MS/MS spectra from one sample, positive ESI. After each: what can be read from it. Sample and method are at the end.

{"id": 1, "precursor": 433.2293, "charge_state": "1+", "Mz": [288.159, 284.125, 231.170, 185.056, 175.072, 127.039, 100.966, 85.029, 72.081, 50.061], "h": [4, 12, 12, 7, 8, 33, 4, 4, 100, 3], "label": ["", "C12H18N3O5+", "C11H23N2O3+", "C7H9N2O4+", "C6H11N2O4+", "C6H7O3+", "", "", "C4H10N+", ""]}
Call: Ion C18H33N4O8+, likely [M+H]+ of C18H32N4O8; structure open. It comes off at 130 s.
Chance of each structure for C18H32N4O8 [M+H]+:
CC(C)CC(NC(=O)C(NC(=O)C(CO)NC(=O)C(N)CC(=O)O)C(C)C)C(=O)O (in silico), p=9%
CC(C)CC(NC(=O)C(NC(=O)C(CC(=O)O)NC(=O)C(N)CO)C(C)C)C(=O)O (in silico), p=4%
none of these, p=87%

{"id": 2, "precursor": 326.0872, "charge_state": "1+", "Mz": [326.087, 264.087, 250.071, 248.057, 174.039, 153.055, 128.034, 116.071], "h": [100, 5, 11, 3, 5, 5, 5, 8], "label": ["C14H16NO8+ precursor", "C13H14NO5+ loss of CH2O3", "C12H12NO5+ loss of C2H4O3", "", "C6H8NO5+", "C8H9O3+", "C5H6NO3+", "C5H10NO2+"]}
Call: Ion formula probably C14H16NO8+. It comes off at 132 s.

{"id": 3, "precursor": 288.1806, "charge_state": "1+", "Mz": [288.181, 271.118, 253.107, 242.174, 235.133, 225.149, 207.102, 174.076, 149.097, 146.081, 128.071, 99.045, 98.096, 82.065], "h": [6, 4, 6, 16, 3, 4, 4, 100, 4, 18, 76, 4, 4, 18], "label": ["C14H26NO5+ precursor", "", "", "", "", "", "C12H15O3+ loss of C2H11NO2", "C7H12NO4+", "", "C6H12NO3+", "C6H10NO2+", "C5H7O2+", "", "C5H8N+"]}
Call: Ion C14H26NO5+, likely [M+H]+ of C14H25NO5; structure open. Class: Carboxylic acids and derivatives. It comes off at 145 s.

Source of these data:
Organism or sample type: Homo sapiens
Mass spectrometer: Q Exactive
Study design: Skin swabs from palms, back of hand and forehead were compared between people working in a pharmacy and people in a controlled environment. The study looks at possible drug contamination on skin.
Sample: material: skin swab
Dataset: Pharm vs Control Skin study
Tags: Skin, Metabolomics, Drugs
MassIVE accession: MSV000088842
